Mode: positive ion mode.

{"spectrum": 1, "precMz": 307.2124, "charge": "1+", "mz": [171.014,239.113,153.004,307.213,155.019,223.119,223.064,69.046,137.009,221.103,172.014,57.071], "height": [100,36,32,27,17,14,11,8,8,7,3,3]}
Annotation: Unassigned. Elutes at 873 s.

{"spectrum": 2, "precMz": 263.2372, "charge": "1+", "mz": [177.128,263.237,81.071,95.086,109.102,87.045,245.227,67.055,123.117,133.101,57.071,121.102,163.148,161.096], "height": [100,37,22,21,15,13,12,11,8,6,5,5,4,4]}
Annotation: Main product ions: 177.128 C12H17O+, 95.086 C7H11+, 81.071 C6H9+. The ion is C18H31O+. Confidence 1.00. Elutes at 855 s.

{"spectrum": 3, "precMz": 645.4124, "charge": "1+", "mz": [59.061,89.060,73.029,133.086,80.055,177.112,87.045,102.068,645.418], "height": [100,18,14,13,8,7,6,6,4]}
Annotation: The ion is C36H57N2O8+. Another ion of the same compound would help confirm this. Confidence 0.94. Elutes at 840 s.

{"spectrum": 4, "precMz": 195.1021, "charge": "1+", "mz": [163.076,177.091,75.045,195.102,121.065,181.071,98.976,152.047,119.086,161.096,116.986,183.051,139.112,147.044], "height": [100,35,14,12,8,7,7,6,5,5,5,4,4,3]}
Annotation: Fragment formulas: 177.091 C11H13O2+, 163.076 C10H11O2+. The ion is C11H15O3+. Confidence 1.00. Elutes at 897 s.

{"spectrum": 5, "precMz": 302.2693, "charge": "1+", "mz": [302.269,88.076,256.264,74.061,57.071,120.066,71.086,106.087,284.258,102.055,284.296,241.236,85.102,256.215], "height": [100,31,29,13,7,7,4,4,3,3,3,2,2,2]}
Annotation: Fragment formulas: 256.264 C16H34NO+, 120.066 C4H10NO3+, 88.076 C4H10NO+, 74.061 C3H8NO+, 71.086 C5H11+, 57.071 C4H9+. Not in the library, but it fragments like a known compound (CCCCCCCCCCCCCNC(CO)C(=O)O) offset by +14.0157 = +CH2. That gives C17H35NO3 ([M+H]+). The link is tentative. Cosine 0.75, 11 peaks. Elutes at 908 s.

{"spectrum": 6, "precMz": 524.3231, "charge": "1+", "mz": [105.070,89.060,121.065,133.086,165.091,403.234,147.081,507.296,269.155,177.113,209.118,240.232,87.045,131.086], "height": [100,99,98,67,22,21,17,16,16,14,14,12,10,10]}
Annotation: Main product ions: 165.091 C10H13O2+, 121.065 C8H9O+, 105.070 C8H9+. Ion formula probably C28H46NO8+. Confidence 0.57. Elutes at 874 s.

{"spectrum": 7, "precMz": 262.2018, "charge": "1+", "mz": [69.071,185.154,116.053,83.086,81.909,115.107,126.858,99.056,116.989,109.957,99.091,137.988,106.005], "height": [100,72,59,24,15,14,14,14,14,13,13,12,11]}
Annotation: Main product ions: 185.154 C11H21O2+, 83.086 C6H11+, 69.071 C5H9+. The ion is C13H28NO4+. Confidence 0.93. Elutes at 823 s.

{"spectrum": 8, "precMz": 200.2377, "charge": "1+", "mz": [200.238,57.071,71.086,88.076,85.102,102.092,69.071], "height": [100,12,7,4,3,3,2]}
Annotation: Peaks explained: 85.102 C6H13+, 71.086 C5H11+, 69.071 C5H9+, 57.071 C4H9+. The ion is C13H30N+. Likely class: Organonitrogen compounds. Confidence 1.00. Elutes at 864 s.

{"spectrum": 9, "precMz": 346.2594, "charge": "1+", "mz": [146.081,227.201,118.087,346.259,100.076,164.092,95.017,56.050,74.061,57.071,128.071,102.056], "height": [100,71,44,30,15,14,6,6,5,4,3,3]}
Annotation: Main product ions: 227.201 C14H27O2+, 146.081 C6H12NO3+, 118.087 C5H12NO2+, 100.076 C5H10NO+. C18H36NO5+; most likely C18H35NO5 as [M+H]+. No structure assigned. Likely class: Carboxylic acids and derivatives. Confidence 0.99. Elutes at 894 s.
Candidates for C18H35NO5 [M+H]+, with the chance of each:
- CCCCCCCCCCCC(=O)OCCN(CCO)CC(=O)O (in silico) 21%
- other 79%

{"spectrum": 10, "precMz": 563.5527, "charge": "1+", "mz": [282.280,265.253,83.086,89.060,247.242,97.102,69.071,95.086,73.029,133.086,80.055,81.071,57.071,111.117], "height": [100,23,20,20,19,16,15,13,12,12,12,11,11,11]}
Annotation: Peaks explained: 282.280 C18H36NO+, 265.253 C18H33O+, 97.102 C7H13+, 83.086 C6H11+. The ion is C36H71N2O2+. Likely class: Fatty Acyls. Confidence 1.00. Elutes at 829 s.

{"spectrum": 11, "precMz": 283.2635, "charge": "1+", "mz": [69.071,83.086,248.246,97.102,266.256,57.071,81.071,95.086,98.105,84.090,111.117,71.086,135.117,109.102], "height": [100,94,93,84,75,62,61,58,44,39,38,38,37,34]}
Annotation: Peaks explained: 97.102 C7H13+, 95.086 C7H11+, 83.086 C6H11+, 81.071 C6H9+, 69.071 C5H9+, 57.071 C4H9+. The ion is C18H35O2+. Confidence 1.00. Elutes at 913 s.

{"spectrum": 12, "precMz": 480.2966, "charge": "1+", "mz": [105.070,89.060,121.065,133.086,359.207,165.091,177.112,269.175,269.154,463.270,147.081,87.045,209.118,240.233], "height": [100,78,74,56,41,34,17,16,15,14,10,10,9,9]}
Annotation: The ion is C26H42NO7+. Confidence 0.93. Elutes at 872 s.

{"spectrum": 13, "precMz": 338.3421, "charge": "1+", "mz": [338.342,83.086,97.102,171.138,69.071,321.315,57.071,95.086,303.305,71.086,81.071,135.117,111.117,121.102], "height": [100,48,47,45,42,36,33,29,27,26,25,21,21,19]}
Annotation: Fragment formulas: 97.102 C7H13+, 83.086 C6H11+. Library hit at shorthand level: FA 22:1 amide | C22H43NO | [M+H]+. (fatty acid amide). Elutes at 826 s.

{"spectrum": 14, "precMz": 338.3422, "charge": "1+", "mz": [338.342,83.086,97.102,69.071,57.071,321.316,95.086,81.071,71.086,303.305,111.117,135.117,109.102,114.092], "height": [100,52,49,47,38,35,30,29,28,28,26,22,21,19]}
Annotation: FA 22:1 amide, C22H43NO, [M+H]+ (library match). Class: fatty acid amide. Elutes at 909 s.

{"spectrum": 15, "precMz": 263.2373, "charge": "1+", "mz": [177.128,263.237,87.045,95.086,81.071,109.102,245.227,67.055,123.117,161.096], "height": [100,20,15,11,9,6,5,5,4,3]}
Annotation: Peaks explained: 177.128 C12H17O+, 109.102 C8H13+, 95.086 C7H11+, 81.071 C6H9+. The ion is C18H31O+. Confidence 1.00. Elutes at 819 s.

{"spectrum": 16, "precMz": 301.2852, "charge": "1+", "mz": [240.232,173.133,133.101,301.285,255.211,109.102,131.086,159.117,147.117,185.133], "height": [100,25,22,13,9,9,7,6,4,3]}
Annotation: Fragment formulas: 240.232 C15H30NO+, 133.101 C10H13+, 109.102 C8H13+. C17H37N2O2+; most likely C17H36N2O2 as [M+H]+. No structure assigned. Confidence 0.91. Elutes at 851 s.
Candidates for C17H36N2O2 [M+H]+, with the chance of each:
- lauramidopropyl dimethylamine oxide, CCCCCCCCCCCC(=O)NCCC[N+](C)(C)[O-] 38%
- other 62%

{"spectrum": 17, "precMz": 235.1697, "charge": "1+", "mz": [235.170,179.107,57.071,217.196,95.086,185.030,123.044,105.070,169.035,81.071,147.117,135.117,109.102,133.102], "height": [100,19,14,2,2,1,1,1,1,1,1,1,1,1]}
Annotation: Fragments: 179.107 C11H15O2+, 123.044 C7H7O2+, 105.070 C8H9+, 95.086 C7H11+, 81.071 C6H9+, 57.071 C4H9+. The ion is C15H23O2+. Confidence 1.00. Elutes at 868 s.

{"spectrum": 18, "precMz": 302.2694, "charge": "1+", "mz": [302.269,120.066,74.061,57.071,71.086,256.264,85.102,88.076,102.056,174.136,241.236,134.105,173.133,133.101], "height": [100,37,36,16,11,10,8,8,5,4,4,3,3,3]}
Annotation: Assigned ions: 120.066 C4H10NO3+, 74.061 C3H8NO+, 71.086 C5H11+, 57.071 C4H9+. Level 3: related to the [M+H]+ ion of a known compound, CCCCCCCCC(C)NC(C(=O)O)C(C)O, with +C3H6 (+42.0470 Da). Ion C17H36NO3+, neutral C17H35NO3. Treat the relationship as a lead only. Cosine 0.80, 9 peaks. Elutes at 885 s.

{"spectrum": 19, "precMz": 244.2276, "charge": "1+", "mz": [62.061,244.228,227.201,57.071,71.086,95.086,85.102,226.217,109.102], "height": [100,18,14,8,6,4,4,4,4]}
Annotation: Losses: H3N (ammonia) to 227.201. N-lauroylethanolamine, C14H29NO2, [M+H]+, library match (level 2). SMILES CCCCCCCCCCCC(=O)NCCO Branching and double-bond position are not determined by this spectrum. Compound class: Organonitrogen compounds. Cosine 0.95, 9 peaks. Elutes at 912 s.

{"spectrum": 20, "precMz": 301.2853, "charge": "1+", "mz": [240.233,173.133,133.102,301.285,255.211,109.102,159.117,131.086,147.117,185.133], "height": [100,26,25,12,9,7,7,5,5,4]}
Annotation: Fragments: 240.233 C15H30NO+, 159.117 C12H15+, 147.117 C11H15+, 133.102 C10H13+, 131.086 C10H11+, 109.102 C8H13+. C17H37N2O2+; most likely C17H36N2O2 as [M+H]+. No structure assigned. Confidence 0.91. Elutes at 830 s.
Candidates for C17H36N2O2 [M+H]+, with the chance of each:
- lauramidopropyl dimethylamine oxide, CCCCCCCCCCCC(=O)NCCC[N+](C)(C)[O-] 38%
- other 62%

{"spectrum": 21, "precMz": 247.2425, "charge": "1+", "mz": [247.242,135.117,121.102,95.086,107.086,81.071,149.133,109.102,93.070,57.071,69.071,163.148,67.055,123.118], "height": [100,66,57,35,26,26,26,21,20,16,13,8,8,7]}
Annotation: Fragments: 149.133 C11H17+, 135.117 C10H15+, 121.102 C9H13+, 107.086 C8H11+, 95.086 C7H11+, 81.071 C6H9+. The ion is C18H31+. Confidence 1.00. Elutes at 834 s.

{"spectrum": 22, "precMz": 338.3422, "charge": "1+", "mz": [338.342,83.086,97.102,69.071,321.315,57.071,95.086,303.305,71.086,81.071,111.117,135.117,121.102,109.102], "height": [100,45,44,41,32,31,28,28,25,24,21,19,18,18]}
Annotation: Fragments: 97.102 C7H13+, 83.086 C6H11+. The ion is C22H44NO+. Likely class: Fatty Acyls. Confidence 1.00. Elutes at 888 s.

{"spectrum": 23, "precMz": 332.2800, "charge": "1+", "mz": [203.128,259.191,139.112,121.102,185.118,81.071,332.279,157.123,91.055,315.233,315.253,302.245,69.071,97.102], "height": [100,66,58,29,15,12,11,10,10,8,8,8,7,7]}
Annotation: Peaks explained: 259.191 C14H27O4+, 203.128 C10H19O4+. Dibutyl sebacate, CCCCOC(=O)CCCCCCCCC(=O)OCCCC; C18H34O4, [M+NH4]+. No standard was run. Likely class: Fatty Acyls. Confidence 0.92. Elutes at 889 s.
Candidates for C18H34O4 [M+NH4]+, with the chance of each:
- Dibutyl sebacate, CCCCOC(=O)CCCCCCCCC(=O)OCCCC 92%
- other 8%

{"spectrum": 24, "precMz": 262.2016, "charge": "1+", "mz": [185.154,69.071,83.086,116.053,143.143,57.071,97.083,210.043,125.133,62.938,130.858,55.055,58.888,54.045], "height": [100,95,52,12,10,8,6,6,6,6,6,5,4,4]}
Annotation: Main product ions: 185.154 C11H21O2+, 143.143 C9H19O+, 125.133 C9H17+, 83.086 C6H11+, 69.071 C5H9+, 57.071 C4H9+. The ion is C13H28NO4+. Confidence 0.99. Elutes at 844 s.
Candidates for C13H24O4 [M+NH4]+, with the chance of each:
- 1,4-Nonanediol diacetate, CCCCCC(CCCOC(C)=O)OC(C)=O 27%
- 1-acetyloxynonyl acetate, CCCCCCCCC(OC(C)=O)OC(C)=O 13%
- (3-acetyloxy-2-methyloctyl) acetate, CCCCCC(OC(C)=O)C(C)COC(C)=O 6%
- 3-acetyloxynonyl acetate, CCCCCCC(CCOC(C)=O)OC(C)=O 3%
- other 51%

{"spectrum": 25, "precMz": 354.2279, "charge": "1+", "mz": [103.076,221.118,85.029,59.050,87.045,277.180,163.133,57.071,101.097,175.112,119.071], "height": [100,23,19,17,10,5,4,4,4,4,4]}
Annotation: Fragment formulas: 221.118 C13H17O3+, 163.133 C8H19O3+, 103.076 C5H11O2+, 87.045 C4H7O2+, 85.029 C4H5O2+, 59.050 C3H7O+. Ion formula probably C19H32NO5+. Confidence 0.80. Elutes at 840 s.

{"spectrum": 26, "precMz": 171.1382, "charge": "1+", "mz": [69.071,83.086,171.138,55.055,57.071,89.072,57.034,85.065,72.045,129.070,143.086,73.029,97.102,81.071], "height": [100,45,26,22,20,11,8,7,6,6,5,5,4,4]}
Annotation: Peaks explained: 83.086 C6H11+, 69.071 C5H9+, 57.071 C4H9+, 55.055 C4H7+. The ion is C10H19O2+. Possibly formed in the source. Confidence 0.99. Elutes at 857 s.

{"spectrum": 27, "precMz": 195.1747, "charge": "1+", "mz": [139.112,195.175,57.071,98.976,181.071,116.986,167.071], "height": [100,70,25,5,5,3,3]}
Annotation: Fragments: 139.112 C9H15O+, 57.071 C4H9+. The ion is C13H23O+. Confidence 0.94. Elutes at 864 s.

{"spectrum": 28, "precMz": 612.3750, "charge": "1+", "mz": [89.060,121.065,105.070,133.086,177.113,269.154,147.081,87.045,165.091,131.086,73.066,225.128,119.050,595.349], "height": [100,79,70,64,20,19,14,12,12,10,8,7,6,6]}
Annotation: Assigned ions: 121.065 C8H9O+, 89.060 C4H9O2+. C32H54NO10+; most likely C32H50O10 as [M+NH4]+. No structure assigned. Confidence 0.90. Elutes at 878 s.
Candidates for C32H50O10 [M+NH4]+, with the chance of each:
- CC(c1ccccc1)c1ccc(OCCOCCOCCOCCOCCOCCOCCOCCOCCO)cc1 (in silico) 9%
- OCCOCCOCCOCCOCCOCCOCCOCCOCCOc1ccccc1CCc1ccccc1 (in silico) 3%
- other 88%

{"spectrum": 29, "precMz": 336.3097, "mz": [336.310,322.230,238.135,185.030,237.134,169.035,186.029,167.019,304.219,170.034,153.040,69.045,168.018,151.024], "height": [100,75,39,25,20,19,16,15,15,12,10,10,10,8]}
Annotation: Unknown. Elutes at 906 s.

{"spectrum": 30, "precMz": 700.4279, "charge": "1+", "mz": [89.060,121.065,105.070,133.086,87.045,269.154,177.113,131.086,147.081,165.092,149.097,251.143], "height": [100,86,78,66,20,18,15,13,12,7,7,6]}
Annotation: Peaks explained: 121.065 C8H9O+, 89.060 C4H9O2+. C36H62NO12+; most likely C36H58O12 as [M+NH4]+. No structure assigned. Confidence 0.96. Elutes at 881 s.

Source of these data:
Instrument: Q Exactive
Sample metadata: run type: blank
Project: Tiny Earth JGI strains Batch 1
